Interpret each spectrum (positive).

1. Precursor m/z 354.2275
10–50 % | 220.1338 [C13H18NO2+], 71.0858 [C5H11+], 137.0963 [C9H13O+], 95.0856 [C7H11+], 99.0804 [C6H11O+], 81.0701 [C6H9+], 109.1011 [C8H13+], 238.1444 [C13H20NO3+], 67.0546 [C5H7+]
> 50 % | 354.2287 [C19H32NO5+ (precursor)]
Which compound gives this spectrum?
Tentative composition C19H32NO5+. RT = 321 s

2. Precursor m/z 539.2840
10–50 % | 125.0598 [C7H9O2+], 107.0855 [C8H11+], 109.1012 [C8H13+], 81.0701 [C6H9+], 69.0701 [C5H9+]
> 50 % | 125.0961, 153.0911 [C9H13O2+], 97.1012 [C7H13+], 227.1275 [C12H19O4+], 189.1124 [C9H17O4+]
What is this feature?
Composition C28H43O10+; not identified further. RT = 313 s

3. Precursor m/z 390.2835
≤ 10 % | 105.0336, 95.0856 [C7H11+]
10–50 % | 72.0447 [C3H6NO+], 60.0449, 132.0658, 373.2793
> 50 % | 372.2746 [C20H38NO5+], 90.0550 [C3H8NO2+], 136.0606 [C4H10NO4+], 118.0499 [C4H8NO3+]
Which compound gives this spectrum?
Level 3: related to the [M+H]+ ion of 3-hydroxyhexadecanoyl threonine, CCCCCCCCCCCCCC(O)CC(=O)NC(C(=O)O)C(C)O, with +O (+15.9949 Da). Formula C20H39NO6, [M+H]+. Reads as an extra oxygen (hydroxylated or oxidized form). The scaffold is a hypothesis. RT = 349 s

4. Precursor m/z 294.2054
≤ 10 % | 123.0805, 93.0699 [C7H9+]
10–50 % | 122.0964 [C8H12N+], 105.0699 [C8H9+], 95.0855 [C7H11+], 108.0808 [C7H10N+], 81.0700 [C6H9+], 277.1794 [C17H25O3+], 107.0731 [C7H9N+•]
> 50 % | 294.2060 [C17H28NO3+ (precursor)]
Annotation?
Tentative composition C17H28NO3+. RT = 307 s

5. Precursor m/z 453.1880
≤ 10 % | 93.0699 [C7H9+], 67.0546 [C5H7+], 163.1119 [C11H15O+]
10–50 % | 109.1010 [C8H13+], 95.0855 [C7H11+], 107.0856 [C8H11+], 81.0702 [C6H9+], 125.0962, 133.1013 [C10H13+]
> 50 % | 453.1894 [C26H29O7+ (precursor)]
Identity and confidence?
Ion C26H29O7+; neutral C26H28O7, RDBE 13; structure open. RT = 317 s

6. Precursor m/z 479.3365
≤ 10 % | 59.0495 [C3H7O+], 95.0856 [C7H11+]
10–50 % | 85.1013 [C6H13+], 461.3280 [C28H45O5+], 103.0393 [C4H7O3+], 87.0442 [C4H7O2+]
> 50 % | 89.0599, 71.0858 [C5H11+], 57.0704 [C4H9+], 133.0861
What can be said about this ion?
Composition C28H47O6+; not identified further. RT = 447 s

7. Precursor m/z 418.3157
≤ 10 % | 89.0598, 71.0859 [C5H11+], 73.0287 [C3H5O2+]
10–50 % | 72.0447 [C3H6NO+], 60.0448 [C2H6NO+], 401.3081
> 50 % | 400.3063 [C22H42NO5+], 90.0550 [C3H8NO2+], 136.0605 [C4H10NO4+], 118.0498 [C4H8NO3+]
Annotation?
C22H44NO6+; most likely C22H43NO6 as [M+H]+. No structure assigned. RT = 387 s

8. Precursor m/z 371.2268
≤ 10 % | 177.1124 [C8H17O4+], 87.0442 [C4H7O2+], 160.0460, 138.0327, 182.0590
10–50 % | 133.0860 [C6H13O3+], 57.0704 [C4H9+], 71.0859 [C5H11+], 85.1012 [C6H13+]
> 50 % | 89.0598 [C4H9O2+]
What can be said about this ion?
Composition C16H35O9+; not identified further. Likely class: Organooxygen compounds. Possibly formed in the source. RT = 431 s

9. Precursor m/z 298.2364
10–50 % | 280.2274 [C17H30NO2+], 109.1012 [C8H13+], 81.0700 [C6H9+], 95.0856 [C7H11+], 67.0546 [C5H7+], 154.1228 [C9H16NO+], 69.0702 [C5H9+], 279.2311, 126.1277
> 50 % | 298.2372 [C17H32NO3+ (precursor)]
What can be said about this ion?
Level 3: related to FA 18:2;O, with +N -CH (+0.9952 Da). Ion C17H32NO3+, neutral C17H31NO3. The scaffold is a hypothesis. RT = 339 s

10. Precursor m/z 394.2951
≤ 10 % | 81.0700 [C6H9+], 71.0858 [C5H11+], 394.2947 [C23H40NO4+ (precursor)], 376.2853 [C23H38NO3+], 107.0855 [C8H11+], 225.2049, 95.0855 [C7H11+]
10–50 % | 166.1227 [C10H16NO+], 223.1933
> 50 % | 224.2009 [C14H26NO+]
Identity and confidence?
Tentative composition C23H40NO4+. RT = 378 s

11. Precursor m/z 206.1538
≤ 10 % | 108.0808 [C7H10N+], 94.0653 [C6H8N+], 188.1435 [C13H18N+], 115.9638, 93.0700 [C7H9+], 119.0855 [C9H11+]
10–50 % | 71.0858 [C5H11+], 99.0804 [C6H11O+]
> 50 % | 206.1540 [C13H20NO+ (precursor)], 164.1435 [C11H18N+]
What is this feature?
Composition C13H20NO+; not identified further. RT = 341 s

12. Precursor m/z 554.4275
≤ 10 % | 327.2018 [C14H31O8+], 177.1127 [C8H17O4+], 227.2006 [C14H27O2+], 221.1388 [C10H21O5+]
10–50 % | 57.0704 [C4H9+], 71.0858 [C5H11+], 85.1014 [C6H13+]
> 50 % | 89.0598 [C4H9O2+], 73.0287 [C3H5O2+], 133.0859 [C6H13O3+]
What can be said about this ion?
C28H60NO9+; most likely C28H56O9 as [M+NH4]+. No structure assigned. RT = 469 s.
Structure candidates for C28H56O9 [M+NH4]+, most likely first: CCCCCCCCCCCCCC(=O)OCCOCCOCCOCCOCCOCCOCCO: 0.25 | something else: 0.75

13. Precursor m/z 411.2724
10–50 % | 93.0701 [C7H9+], 125.0962, 95.0856 [C7H11+], 81.0701 [C6H9+], 107.0857 [C8H11+], 109.1012 [C8H13+], 99.0442 [C5H7O2+], 121.1013 [C9H13+], 223.1328 [C13H19O3+]
> 50 % | 411.2722 [C23H39O6+ (precursor)]
What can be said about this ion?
C23H39O6+; most likely C23H38O6 as [M+H]+. No structure assigned. RT = 311 s

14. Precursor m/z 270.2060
≤ 10 % | 112.1121 [C7H14N+], 140.1069 [C8H14NO+], 154.1226 [C9H16NO+], 81.0700 [C6H9+], 109.1011 [C8H13+]
10–50 % | 252.1959 [C15H26NO2+], 224.2010 [C14H26NO+], 95.0855 [C7H11+]
> 50 % | 270.2062 [C15H28NO3+ (precursor)], 242.2115 [C14H28NO2+]
Which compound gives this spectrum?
Composition C15H28NO3+; not identified further. RT = 301 s

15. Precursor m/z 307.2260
> 50 % | 109.1013 [C8H13+], 127.1119 [C8H15O+], 93.0700 [C7H9+], 135.0801 [C9H11O+], 134.0964, 147.1172 [C11H15+], 95.0857 [C7H11+], 107.0856 [C8H11+], 153.0912 [C9H13O2+], 185.1362
Best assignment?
C19H31O3+; most likely C19H30O3 as [M+H]+. No structure assigned. RT = 317 s

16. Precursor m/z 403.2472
≤ 10 % | 81.0702 [C6H9+], 109.1014 [C8H13+], 125.0962, 107.0860 [C8H11+], 93.0700 [C7H9+], 83.0857 [C6H11+], 121.1010 [C9H13+], 109.0648 [C7H9O+]
10–50 % | 95.0858 [C7H11+]
> 50 % | 403.2478 [C24H35O5+ (precursor)]
What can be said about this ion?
Tentative composition C24H35O5+. RT = 310 s

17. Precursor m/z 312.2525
≤ 10 % | 125.0957
10–50 % | 95.0854 [C7H11+], 294.2407, 81.0703 [C6H9+], 284.2581 [C17H34NO2+], 71.0859 [C5H11+], 57.0704 [C4H9+], 67.0546 [C5H7+], 109.1013 [C8H13+]
> 50 % | 312.2526 [C18H34NO3+ (precursor)]
Best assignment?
Composition C18H34NO3+; not identified further. RT = 370 s

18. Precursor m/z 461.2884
10–50 % | 81.0700 [C6H9+], 133.1013 [C10H13+], 107.0855 [C8H11+], 95.0857 [C7H11+], 105.0700 [C8H9+], 125.0961, 57.0704 [C4H9+], 121.1016 [C9H13+], 147.1165 [C11H15+]
> 50 % | 461.2858 [C25H42NaO6+ (precursor)]
Identity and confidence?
C25H42NaO6+ fits the precursor and fragments; [M+Na]+ of C25H42O6. Structure not assigned. RT = 375 s

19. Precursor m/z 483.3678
10–50 % | 85.1013 [C6H13+], 83.0857 [C6H11+], 89.0597, 95.0855 [C7H11+]
> 50 % | 125.0961, 97.1012 [C7H13+], 71.0858 [C5H11+], 189.1121 [C9H17O4+], 57.0704 [C4H9+], 483.3684 [C28H51O6+ (precursor)]
Best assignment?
Best formula C28H50O6 as [M+H]+; not identified further. RT = 402 s

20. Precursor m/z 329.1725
≤ 10 % | 107.0857 [C8H11+], 111.0806 [C7H11O+], 133.1009 [C10H13+]
10–50 % | 81.0700 [C6H9+], 69.0701 [C5H9+], 93.0699 [C7H9+], 109.1014 [C8H13+], 121.1012 [C9H13+], 71.0859 [C5H11+]
> 50 % | 329.1717 [C18H26NaO4+ (precursor)]
Best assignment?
Composition C18H26NaO4+; not identified further. This ion alone may not settle the call. RT = 357 s

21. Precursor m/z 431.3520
10–50 % | 275.2735, 431.3575, 135.1171 [C10H15+], 71.0858 [C5H11+], 413.3423 [C28H45O2+], 385.3482 [C27H45O+], 367.3363 [C27H43+]
> 50 % | 81.0700 [C6H9+], 163.1481 [C12H19+], 95.0856 [C7H11+]
Best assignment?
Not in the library, but it fragments like Ursolic acid (CC1CCC2(C(=O)O)CCC3(C)C(=CCC4C5(C)CCC(O)C(C)(C)C5CCC43C)C2C1C) offset by -26.0157 = -C2H2. Likely C28H46O3, observed as [M+H]+. The formula is firmer than the structure. RT = 486 s

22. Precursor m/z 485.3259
≤ 10 % | 95.0854 [C7H11+], 71.0862 [C5H11+], 467.3156 [C30H43O4+], 81.0698 [C6H9+], 193.1226 [C12H17O2+], 475.1609, 440.3289 [C29H44O3+•]
10–50 % | 439.3222 [C29H43O3+], 89.0598
> 50 % | 485.3254 [C30H45O5+ (precursor)]
Annotation?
Composition C30H45O5+; not identified further. RT = 456 s

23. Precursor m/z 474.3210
≤ 10 % | 291.2144, 107.0859 [C8H11+], 188.1427 [C13H18N+], 125.0961, 81.0700 [C6H9+], 109.0648 [C7H9O+]
10–50 % | 244.2058 [C17H26N+], 474.3220 [C28H44NO5+ (precursor)], 174.1278 [C12H16N+]
> 50 % | 290.2111 [C18H28NO2+]
Best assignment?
Composition C28H44NO5+; not identified further. RT = 303 s

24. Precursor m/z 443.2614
10–50 % | 81.0701 [C6H9+], 93.0700 [C7H9+], 69.0702 [C5H9+], 95.0856 [C7H11+], 99.0444 [C5H7O2+]
> 50 % | 125.0962, 107.0854 [C8H11+], 59.0496 [C3H7O+], 97.1011 [C7H13+], 135.1172 [C10H15+]
Identity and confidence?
Level 3: related to the [M+H]+ ion of Sterebin A, CC(=O)C=CC1C(C)(O)C(O)C(O)C2C(C)(C)CCCC21C, with +C5H8O4 (+132.0423 Da). Formula C23H38O8, [M+H]+. Treat the relationship as a lead only. RT = 304 s

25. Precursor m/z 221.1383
≤ 10 % | 87.0443 [C4H7O2+], 102.0677
10–50 % | 73.0287 [C3H5O2+], 133.0861 [C6H13O3+], 58.0418, 80.0547
> 50 % | 89.0598 [C4H9O2+]
Which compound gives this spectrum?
C10H21O5+; most likely C10H20O5 as [M+H]+. No structure assigned. Likely class: Organooxygen compounds. RT = 434 s.
Structure candidates, most likely first: 15-Crown-5, C1COCCOCCOCCOCCO1 as [M+H]+: 0.59 | pentaethylene glycol, OCCOCCOCCOCCOCCO as [M+H-H2O]+: 0.04 | something else: 0.37

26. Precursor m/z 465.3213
10–50 % | 429.2998 [C27H41O4+], 81.0701 [C6H9+], 401.3047 [C26H41O3+], 419.3163 [C26H43O4+], 465.3261 [C27H45O6+ (precursor)], 125.0962, 97.1012 [C7H13+], 95.0854 [C7H11+]
> 50 % | 109.0649 [C7H9O+], 447.3092 [C27H43O5+]
Best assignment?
Composition C27H45O6+; not identified further. RT = 371 s

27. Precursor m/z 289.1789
10–50 % | 107.0855 [C8H11+], 67.0546 [C5H7+], 135.0804 [C9H11O+], 109.1012 [C8H13+], 79.0545 [C6H7+], 205.1227 [C13H17O2+], 243.1743 [C17H23O+], 125.0959
> 50 % | 163.0753 [C10H11O2+], 289.1797 [C18H25O3+ (precursor)]
Identity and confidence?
Composition C18H25O3+; not identified further. RT = 303 s

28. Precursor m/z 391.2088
10–50 % | 107.0859 [C8H11+], 109.0647 [C7H9O+], 93.0701 [C7H9+], 81.0701 [C6H9+], 121.1014 [C9H13+], 149.0963 [C10H13O+], 109.1015 [C8H13+], 125.0963
> 50 % | 391.2085 [C20H32NaO6+ (precursor)], 149.0235 [C8H5O3+]
Which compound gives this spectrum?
C20H32NaO6+; most likely C20H32O6 as [M+Na]+. No structure assigned. RT = 306 s

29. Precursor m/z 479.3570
10–50 % | 87.0442 [C4H7O2+], 85.1014 [C6H13+], 133.0858 [C6H13O3+], 59.0497 [C3H7O+], 103.0754 [C5H11O2+], 131.0705 [C6H11O3+]
> 50 % | 103.0391 [C4H7O3+], 89.0598 [C4H9O2+], 57.0704 [C4H9+], 71.0859 [C5H11+]
Best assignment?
C25H51O8+; most likely C25H50O8 as [M+H]+. No structure assigned. RT = 436 s.
Structure candidates for C25H50O8 [M+H]+, most likely first: CCCCCCCCCCCCCOCCOCCOCCOCCOCCOCC(=O)O: 0.10 | CCCCCCCCCCCCCOC(=O)COCCOCCOCCOCCOCCO (in silico): 0.04 | something else: 0.86

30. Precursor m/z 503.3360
10–50 % | 81.0701 [C6H9+], 157.1008 [C12H13+]
> 50 % | 107.0858 [C8H11+], 93.0701 [C7H9+], 125.0963, 95.0856 [C7H11+], 149.0965 [C10H13O+], 109.0649 [C7H9O+], 71.0495 [C4H7O+], 109.1011 [C8H13+]
Best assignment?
Composition C30H47O6+; not identified further. RT = 309 s

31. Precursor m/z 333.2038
≤ 10 % | 81.0700 [C6H9+], 95.0855 [C7H11+], 57.0702 [C4H9+], 95.0490 [C6H7O+], 147.1172 [C11H15+], 71.0859 [C5H11+], 119.0857 [C9H11+]
10–50 % | 105.0336 [C7H5O+], 149.0597 [C9H9O2+]
> 50 % | 333.2036 [C18H30NaO4+ (precursor)]
Which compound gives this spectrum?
Composition C18H30NaO4+; not identified further. This ion alone may not settle the call. RT = 355 s

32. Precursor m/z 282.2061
≤ 10 % | 107.0856 [C8H11+], 99.0442 [C5H7O2+], 121.1013 [C9H13+], 112.1122 [C7H14N+]
10–50 % | 95.0856 [C7H11+], 264.1958 [C16H26NO2+], 93.0700 [C7H9+], 81.0702 [C6H9+]
> 50 % | 282.2054 [C16H28NO3+ (precursor)], 254.2114 [C15H28NO2+]
What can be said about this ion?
Composition C16H28NO3+; not identified further. RT = 303 s

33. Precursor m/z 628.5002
≤ 10 % | 87.0441 [C4H7O2+], 73.0649 [C4H9O+], 117.0913 [C6H13O2+], 103.0755 [C5H11O2+]
10–50 % | 133.0861 [C6H13O3+], 57.0704 [C4H9+], 71.0859 [C5H11+], 85.1012 [C6H13+], 177.1127 [C8H17O4+]
> 50 % | 89.0598 [C4H9O2+]
Which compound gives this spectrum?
C32H70NO10+; most likely C32H66O10 as [M+NH4]+. No structure assigned. Likely class: Organooxygen compounds. RT = 469 s.
Structure candidates for C32H66O10 [M+NH4]+, most likely first: CCCCCCCCCCCCCCOCCOCCOCCOCCOCCOCCOCCOCCOCCO: 0.50 | something else: 0.50

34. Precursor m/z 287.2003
≤ 10 % | 95.0857 [C7H11+], 69.0701 [C5H9+], 145.1010 [C11H13+], 214.1309, 228.1453
10–50 % | 269.1898 [C19H25O+]
> 50 % | 287.2007 [C19H27O2+ (precursor)], 213.1276 [C15H17O+], 227.1432 [C16H19O+], 171.0802 [C12H11O+]
What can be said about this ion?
Composition C19H27O2+; not identified further. Likely class: Prenol lipids. RT = 344 s

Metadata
Instrument: Q Exactive
Method: C18 RP-UHPLC Q Exactive positive
Run type: blank
Dataset: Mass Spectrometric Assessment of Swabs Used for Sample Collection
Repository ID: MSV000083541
